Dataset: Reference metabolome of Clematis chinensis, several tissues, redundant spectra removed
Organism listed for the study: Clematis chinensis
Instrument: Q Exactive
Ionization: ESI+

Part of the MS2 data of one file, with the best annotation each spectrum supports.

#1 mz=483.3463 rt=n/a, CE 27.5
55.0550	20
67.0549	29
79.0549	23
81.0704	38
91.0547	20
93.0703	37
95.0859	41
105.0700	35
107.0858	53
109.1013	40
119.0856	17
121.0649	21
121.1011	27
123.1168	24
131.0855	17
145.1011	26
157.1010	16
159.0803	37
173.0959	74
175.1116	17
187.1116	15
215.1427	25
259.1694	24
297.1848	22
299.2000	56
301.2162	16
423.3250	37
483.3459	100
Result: Composition C31H47O4+; not identified further.
Peak formulas, by exact mass: 483.3459: C31H47O4+ (precursor) | 423.3250: C29H43O2+ (loss of C2H4O2) | 301.2162: C20H29O2+ (loss of C11H18O2) | 299.2000: C20H27O2+ (loss of C11H20O2) | 297.1848: C20H25O2+ (loss of C11H22O2) | 259.1694: C17H23O2+ | 215.1427: C15H19O+ | 187.1116: C13H15O+ | 175.1116: C12H15O+ | 173.0959: C12H13O+ | 159.0803: C11H11O+ | 157.1010: C12H13+ | 145.1011: C11H13+ | 131.0855: C10H11+ | 123.1168: C9H15+ | 121.1011: C9H13+ | 121.0649: C8H9O+ | 119.0856: C9H11+ | 109.1013: C8H13+ | 107.0858: C8H11+ | 105.0700: C8H9+ | 95.0859: C7H11+ | 93.0703: C7H9+ | 91.0547: C7H7+ | 81.0704: C6H9+ | 79.0549: C6H7+ | 67.0549: C5H7+ | 55.0550: C4H7+

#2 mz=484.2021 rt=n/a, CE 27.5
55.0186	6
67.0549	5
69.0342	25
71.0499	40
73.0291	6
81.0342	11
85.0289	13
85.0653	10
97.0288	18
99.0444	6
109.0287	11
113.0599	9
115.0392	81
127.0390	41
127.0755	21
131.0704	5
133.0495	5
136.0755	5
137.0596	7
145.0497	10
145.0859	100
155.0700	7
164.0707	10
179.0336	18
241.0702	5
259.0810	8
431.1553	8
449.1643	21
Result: Likely formula C19H30O13 ([M+NH4]+, ion C19H34NO13+).
Peak formulas, by exact mass: 449.1643: C19H29O12+ (loss of H2O + NH3) | 431.1553: C19H27O11+ (loss of 2 H2O + NH3) | 259.0810: C11H15O7+ | 241.0702: C11H13O6+ | 179.0336: C9H7O4+ | 164.0707: C9H10NO2+ | 155.0700: C8H11O3+ | 145.0859: C7H13O3+ | 145.0497: C6H9O4+ | 137.0596: C8H9O2+ | 133.0495: C5H9O4+ | 131.0704: C6H11O3+ | 127.0755: C7H11O2+ | 127.0390: C6H7O3+ | 115.0392: C5H7O3+ | 113.0599: C6H9O2+ | 109.0287: C6H5O2+ | 99.0444: C5H7O2+ | 97.0288: C5H5O2+ | 85.0653: C5H9O+ | 85.0289: C4H5O2+ | 81.0342: C5H5O+ | 73.0291: C3H5O2+ | 71.0499: C4H7O+ | 69.0342: C4H5O+ | 67.0549: C5H7+ | 55.0186: C3H3O+

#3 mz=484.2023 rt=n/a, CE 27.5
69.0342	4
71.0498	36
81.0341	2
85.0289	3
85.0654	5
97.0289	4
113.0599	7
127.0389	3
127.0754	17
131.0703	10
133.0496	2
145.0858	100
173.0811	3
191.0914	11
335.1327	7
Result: Likely formula C19H30O13 ([M+NH4]+, ion C19H34NO13+).
Peak formulas, by exact mass: 335.1327: C14H23O9+ (loss of C5H11NO4) | 191.0914: C8H15O5+ | 145.0858: C7H13O3+ | 131.0703: C6H11O3+ | 127.0754: C7H11O2+ | 113.0599: C6H9O2+ | 97.0289: C5H5O2+ | 85.0654: C5H9O+ | 71.0498: C4H7O+

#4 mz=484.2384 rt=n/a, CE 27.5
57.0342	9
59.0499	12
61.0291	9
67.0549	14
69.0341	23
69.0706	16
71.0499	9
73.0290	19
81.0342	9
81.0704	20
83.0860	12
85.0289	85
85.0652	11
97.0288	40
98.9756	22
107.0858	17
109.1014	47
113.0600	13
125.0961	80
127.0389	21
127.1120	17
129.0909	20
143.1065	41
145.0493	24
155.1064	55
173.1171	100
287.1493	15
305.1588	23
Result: Likely formula C20H34O12 ([M+NH4]+, ion C20H38NO12+).
Peak formulas, by exact mass: 305.1588: C14H25O7+ (loss of C6H13NO5) | 287.1493: C14H23O6+ (loss of C6H15NO6) | 173.1171: C9H17O3+ | 155.1064: C9H15O2+ | 145.0493: C6H9O4+ | 143.1065: C8H15O2+ | 129.0909: C7H13O2+ | 127.1120: C8H15O+ | 127.0389: C6H7O3+ | 125.0961: C8H13O+ | 113.0600: C6H9O2+ | 109.1014: C8H13+ | 107.0858: C8H11+ | 97.0288: C5H5O2+ | 85.0652: C5H9O+ | 85.0289: C4H5O2+ | 83.0860: C6H11+ | 81.0704: C6H9+ | 81.0342: C5H5O+ | 73.0290: C3H5O2+ | 71.0499: C4H7O+ | 69.0706: C5H9+ | 69.0341: C4H5O+ | 67.0549: C5H7+ | 61.0291: C2H5O2+ | 59.0499: C3H7O+ | 57.0342: C3H5O+

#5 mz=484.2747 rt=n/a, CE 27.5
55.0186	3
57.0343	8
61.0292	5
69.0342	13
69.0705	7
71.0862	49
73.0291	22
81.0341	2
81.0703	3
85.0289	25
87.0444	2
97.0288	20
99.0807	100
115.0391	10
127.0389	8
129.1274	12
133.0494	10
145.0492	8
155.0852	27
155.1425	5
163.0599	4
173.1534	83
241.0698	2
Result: Likely formula C21H38O11 ([M+NH4]+, ion C21H42NO11+). Likely class: Fatty Acyls.
Peak formulas, by exact mass: 173.1534: C10H21O2+ | 155.1425: C10H19O+ | 155.0852: C12H11+ | 145.0492: C6H9O4+ | 133.0494: C5H9O4+ | 129.1274: C8H17O+ | 127.0389: C6H7O3+ | 115.0391: C5H7O3+ | 99.0807: C6H11O+ | 97.0288: C5H5O2+ | 85.0289: C4H5O2+ | 73.0291: C3H5O2+ | 71.0862: C5H11+ | 69.0705: C5H9+ | 69.0342: C4H5O+ | 61.0292: C2H5O2+ | 57.0343: C3H5O+

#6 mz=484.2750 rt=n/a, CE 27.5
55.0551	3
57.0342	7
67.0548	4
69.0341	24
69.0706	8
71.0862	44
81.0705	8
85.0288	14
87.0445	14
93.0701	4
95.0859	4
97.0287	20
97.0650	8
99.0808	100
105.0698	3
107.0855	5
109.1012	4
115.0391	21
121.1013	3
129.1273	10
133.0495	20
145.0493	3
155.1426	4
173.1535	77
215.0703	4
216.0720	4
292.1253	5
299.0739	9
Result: Likely formula C21H38O11 ([M+NH4]+, ion C21H42NO11+). Likely class: Fatty Acyls.
Peak formulas, by exact mass: 215.0703: C13H11O3+ | 173.1535: C10H21O2+ | 133.0495: C5H9O4+ | 129.1273: C8H17O+ | 115.0391: C5H7O3+ | 107.0855: C8H11+ | 99.0808: C6H11O+ | 97.0650: C6H9O+ | 97.0287: C5H5O2+ | 87.0445: C4H7O2+ | 85.0288: C4H5O2+ | 81.0705: C6H9+ | 71.0862: C5H11+ | 69.0706: C5H9+ | 69.0341: C4H5O+ | 57.0342: C3H5O+

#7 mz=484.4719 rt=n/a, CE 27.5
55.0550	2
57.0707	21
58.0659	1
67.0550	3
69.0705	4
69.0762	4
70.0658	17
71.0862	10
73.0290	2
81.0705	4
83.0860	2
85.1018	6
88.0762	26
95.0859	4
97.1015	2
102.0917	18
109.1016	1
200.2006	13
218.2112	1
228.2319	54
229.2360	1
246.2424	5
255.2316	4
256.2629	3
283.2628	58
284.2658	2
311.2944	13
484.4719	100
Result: Composition C30H62NO3+; not identified further.
Peak formulas, by exact mass: 484.4719: C30H62NO3+ (precursor) | 311.2944: C20H39O2+ (loss of C10H23NO) | 283.2628: C18H35O2+ | 256.2629: C16H34NO+ | 255.2316: C16H31O2+ | 246.2424: C14H32NO2+ | 228.2319: C14H30NO+ | 200.2006: C12H26NO+ | 95.0859: C7H11+ | 85.1018: C6H13+ | 83.0860: C6H11+ | 81.0705: C6H9+ | 71.0862: C5H11+ | 69.0705: C5H9+ | 67.0550: C5H7+ | 57.0707: C4H9+ | 55.0550: C4H7+

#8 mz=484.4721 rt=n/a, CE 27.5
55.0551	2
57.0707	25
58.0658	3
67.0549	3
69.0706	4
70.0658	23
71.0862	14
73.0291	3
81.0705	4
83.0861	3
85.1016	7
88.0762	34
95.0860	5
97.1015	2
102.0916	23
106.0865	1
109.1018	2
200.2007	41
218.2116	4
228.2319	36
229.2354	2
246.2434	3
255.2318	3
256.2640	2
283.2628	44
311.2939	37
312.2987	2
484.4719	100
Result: Composition C30H62NO3+; not identified further.
Peak formulas, by exact mass: 484.4719: C30H62NO3+ (precursor) | 311.2939: C20H39O2+ (loss of C10H23NO) | 283.2628: C18H35O2+ | 256.2640: C16H34NO+ | 255.2318: C16H31O2+ | 246.2434: C14H32NO2+ | 228.2319: C14H30NO+ | 218.2116: C12H28NO2+ | 200.2007: C12H26NO+ | 97.1015: C7H13+ | 95.0860: C7H11+ | 85.1016: C6H13+ | 83.0861: C6H11+ | 81.0705: C6H9+ | 73.0291: C3H5O2+ | 71.0862: C5H11+ | 69.0706: C5H9+ | 67.0549: C5H7+ | 57.0707: C4H9+ | 55.0551: C4H7+

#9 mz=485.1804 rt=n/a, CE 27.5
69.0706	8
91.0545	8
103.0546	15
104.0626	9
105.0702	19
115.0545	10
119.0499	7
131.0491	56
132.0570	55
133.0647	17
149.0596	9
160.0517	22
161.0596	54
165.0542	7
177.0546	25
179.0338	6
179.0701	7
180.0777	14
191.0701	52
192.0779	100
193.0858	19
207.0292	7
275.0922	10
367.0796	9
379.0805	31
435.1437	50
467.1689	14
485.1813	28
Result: Composition C26H29O9+; not identified further. Likely class: Coumarinolignans.
Peak formulas, by exact mass: 485.1813: C26H29O9+ (precursor) | 467.1689: C26H27O8+ (loss of H2O) | 435.1437: C25H23O7+ (loss of CH6O2) | 275.0922: C15H15O5+ | 207.0292: C10H7O5+ | 193.0858: C11H13O3+ | 192.0779: C11H12O3+• | 191.0701: C11H11O3+ | 180.0777: C10H12O3+• | 179.0701: C10H11O3+ | 179.0338: C9H7O4+ | 177.0546: C10H9O3+ | 165.0542: C9H9O3+ | 161.0596: C10H9O2+ | 160.0517: C10H8O2+• | 149.0596: C9H9O2+ | 133.0647: C9H9O+ | 132.0570: C9H8O+• | 131.0491: C9H7O+ | 119.0499: C8H7O+ | 115.0545: C9H7+ | 105.0702: C8H9+ | 103.0546: C8H7+ | 91.0545: C7H7+ | 69.0706: C5H9+

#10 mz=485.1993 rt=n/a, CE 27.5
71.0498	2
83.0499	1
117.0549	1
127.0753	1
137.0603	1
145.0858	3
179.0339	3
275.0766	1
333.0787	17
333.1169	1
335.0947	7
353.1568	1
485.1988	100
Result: Composition C21H34NaO11+; not identified further.
Peak formulas, by exact mass: 485.1988: C21H34NaO11+ (precursor) | 353.1568: C16H26NaO7+ (loss of C5H8O4) | 335.0947: C11H20NaO10+ (loss of C10H14O) | 333.0787: C11H18NaO10+ (loss of C10H16O) | 179.0339: C9H7O4+ | 145.0858: C7H13O3+ | 137.0603: C8H9O2+ | 127.0753: C7H11O2+ | 117.0549: C5H9O3+ | 83.0499: C5H7O+ | 71.0498: C4H7O+

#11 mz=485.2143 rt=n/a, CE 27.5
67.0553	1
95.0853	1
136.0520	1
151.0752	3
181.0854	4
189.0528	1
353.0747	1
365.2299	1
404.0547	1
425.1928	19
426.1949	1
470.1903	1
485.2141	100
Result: Likely formula C25H34O8 ([M+Na]+, ion C25H34NaO8+).
Candidates for C25H34O8 [M+Na]+, with the chance of each: COc1ccc(CC(CO)C(COC(C)=O)Cc2cc(OC)c(OC)c(OC)c2)cc1OC (in silico): 0.08 | COc1cc(OC)c(OC)cc1CC(COC(C)=O)C(C)Cc1cc(O)c(OC)c(OC)c1 (in silico): 0.03 | something else: 0.89
Peak formulas, by exact mass: 485.2141: C25H34NaO8+ (precursor) | 425.1928: C23H30NaO6+ (loss of C2H4O2) | 181.0854: C10H13O3+ | 151.0752: C9H11O2+

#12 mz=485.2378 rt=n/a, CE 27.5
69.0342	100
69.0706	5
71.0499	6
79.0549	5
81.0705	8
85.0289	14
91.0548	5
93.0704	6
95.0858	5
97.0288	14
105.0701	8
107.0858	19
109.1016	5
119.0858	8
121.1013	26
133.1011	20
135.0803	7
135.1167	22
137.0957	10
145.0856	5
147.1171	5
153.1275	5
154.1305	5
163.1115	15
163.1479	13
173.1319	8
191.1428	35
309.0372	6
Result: Composition C24H37O10+; not identified further.
Peak formulas, by exact mass: 191.1428: C13H19O+ | 173.1319: C13H17+ | 163.1479: C12H19+ | 163.1115: C11H15O+ | 153.1275: C10H17O+ | 147.1171: C11H15+ | 145.0856: C7H13O3+ | 137.0957: C9H13O+ | 135.1167: C10H15+ | 135.0803: C9H11O+ | 133.1011: C10H13+ | 121.1013: C9H13+ | 119.0858: C9H11+ | 109.1016: C8H13+ | 107.0858: C8H11+ | 105.0701: C8H9+ | 97.0288: C5H5O2+ | 95.0858: C7H11+ | 93.0704: C7H9+ | 91.0548: C7H7+ | 85.0289: C4H5O2+ | 81.0705: C6H9+ | 79.0549: C6H7+ | 71.0499: C4H7O+ | 69.0706: C5H9+ | 69.0342: C4H5O+

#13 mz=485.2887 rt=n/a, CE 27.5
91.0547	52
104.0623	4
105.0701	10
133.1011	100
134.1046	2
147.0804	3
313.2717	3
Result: Level 3: C29H40O6 | [M+H]+ | CCCc1ccc(C2OC(C(O)CO)C3OC(c4ccc(CCC)cc4)OC(CCC)C3O2)cc1 or isomer. Belongs to Benzenoids > Benzene and substituted derivatives.
Peak formulas, by exact mass: 147.0804: C10H11O+ | 133.1011: C10H13+ | 105.0701: C8H9+ | 91.0547: C7H7+

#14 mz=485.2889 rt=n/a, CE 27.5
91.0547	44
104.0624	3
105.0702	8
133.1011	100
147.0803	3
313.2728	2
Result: [M+H]+ of C29H40O6; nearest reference CCCc1ccc(C2OC(C(O)CO)C3OC(c4ccc(CCC)cc4)OC(CCC)C3O2)cc1, or a close isomer. (Benzenoids > Benzene and substituted derivatives).
Peak formulas, by exact mass: 147.0803: C10H11O+ | 133.1011: C10H13+ | 105.0702: C8H9+ | 91.0547: C7H7+

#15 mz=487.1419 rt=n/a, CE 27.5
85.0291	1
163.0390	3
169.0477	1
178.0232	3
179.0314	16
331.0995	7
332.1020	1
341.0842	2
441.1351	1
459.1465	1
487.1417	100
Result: No annotation.

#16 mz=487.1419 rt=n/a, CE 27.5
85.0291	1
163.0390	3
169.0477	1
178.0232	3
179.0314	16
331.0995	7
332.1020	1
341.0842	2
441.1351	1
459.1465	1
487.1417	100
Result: Unassigned.

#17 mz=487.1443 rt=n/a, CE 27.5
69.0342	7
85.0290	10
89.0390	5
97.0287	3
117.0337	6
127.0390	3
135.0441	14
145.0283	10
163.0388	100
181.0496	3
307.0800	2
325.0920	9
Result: Composition C21H27O13+; not identified further. Likely class: Cinnamic acids and derivatives.
Peak formulas, by exact mass: 325.0920: C15H17O8+ (loss of C6H10O5) | 163.0388: C9H7O3+ | 145.0283: C9H5O2+ | 135.0441: C8H7O2+ | 117.0337: C8H5O+ | 89.0390: C7H5+ | 85.0290: C4H5O2+ | 69.0342: C4H5O+

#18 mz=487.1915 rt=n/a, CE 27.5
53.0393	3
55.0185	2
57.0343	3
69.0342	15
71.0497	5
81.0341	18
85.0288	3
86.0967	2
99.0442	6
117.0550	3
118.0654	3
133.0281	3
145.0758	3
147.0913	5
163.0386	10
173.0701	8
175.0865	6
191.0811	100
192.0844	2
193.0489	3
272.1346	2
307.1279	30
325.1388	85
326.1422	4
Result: Composition C21H31N2O11+; not identified further.
Peak formulas, by exact mass: 325.1388: C15H21N2O6+ (loss of C6H10O5) | 307.1279: C15H19N2O5+ (loss of C6H12O6) | 191.0811: C10H11N2O2+ | 175.0865: C10H11N2O+ | 163.0386: C9H7O3+ | 147.0913: C9H11N2+ | 99.0442: C5H7O2+ | 81.0341: C5H5O+ | 71.0497: C4H7O+ | 69.0342: C4H5O+

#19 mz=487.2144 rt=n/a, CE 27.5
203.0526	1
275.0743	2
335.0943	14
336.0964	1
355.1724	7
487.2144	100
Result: Likely formula C21H36O11 ([M+Na]+, ion C21H36NaO11+).
Peak formulas, by exact mass: 487.2144: C21H36NaO11+ (precursor) | 355.1724: C16H28NaO7+ (loss of C5H8O4) | 335.0943: C11H20NaO10+ (loss of C10H16O) | 275.0743: C9H16NaO8+ | 203.0526: C6H12NaO6+

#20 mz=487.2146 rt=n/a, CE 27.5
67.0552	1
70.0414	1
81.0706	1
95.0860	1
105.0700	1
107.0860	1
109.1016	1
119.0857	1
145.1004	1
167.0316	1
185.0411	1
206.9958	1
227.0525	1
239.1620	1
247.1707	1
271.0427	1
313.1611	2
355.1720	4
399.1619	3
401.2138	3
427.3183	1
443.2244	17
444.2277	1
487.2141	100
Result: Likely formula C21H36O11 ([M+Na]+, ion C21H36NaO11+).
Peak formulas, by exact mass: 487.2141: C21H36NaO11+ (precursor) | 443.2244: C20H36NaO9+ (loss of CO2) | 401.2138: C18H34NaO8+ (loss of C3H2O3) | 399.1619: C17H28NaO9+ (loss of C4H8O2) | 355.1720: C16H28NaO7+ (loss of C5H8O4) | 313.1611: C14H26NaO6+ (loss of C7H10O5) | 239.1620: C12H24NaO3+ | 167.0316: C6H8NaO4+ | 145.1004: C11H13+ | 107.0860: C8H11+ | 105.0700: C8H9+

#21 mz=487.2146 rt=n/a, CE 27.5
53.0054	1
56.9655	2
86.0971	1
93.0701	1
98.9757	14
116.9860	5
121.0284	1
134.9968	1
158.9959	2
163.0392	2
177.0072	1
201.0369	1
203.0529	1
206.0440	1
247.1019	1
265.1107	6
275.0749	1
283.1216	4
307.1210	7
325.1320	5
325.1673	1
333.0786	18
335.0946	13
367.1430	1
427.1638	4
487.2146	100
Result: Unassigned.

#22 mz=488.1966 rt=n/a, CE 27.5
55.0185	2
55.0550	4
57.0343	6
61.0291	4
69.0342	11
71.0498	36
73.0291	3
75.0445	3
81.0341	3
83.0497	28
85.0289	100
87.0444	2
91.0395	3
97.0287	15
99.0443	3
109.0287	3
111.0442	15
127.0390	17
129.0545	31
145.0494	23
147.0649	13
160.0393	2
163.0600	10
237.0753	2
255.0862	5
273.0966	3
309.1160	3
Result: Likely formula C18H30O14 ([M+NH4]+, ion C18H34NO14+).
Peak formulas, by exact mass: 255.0862: C12H15O6+ | 163.0600: C6H11O5+ | 147.0649: C6H11O4+ | 145.0494: C6H9O4+ | 129.0545: C6H9O3+ | 127.0390: C6H7O3+ | 111.0442: C6H7O2+ | 97.0287: C5H5O2+ | 85.0289: C4H5O2+ | 83.0497: C5H7O+ | 71.0498: C4H7O+ | 69.0342: C4H5O+ | 61.0291: C2H5O2+ | 57.0343: C3H5O+
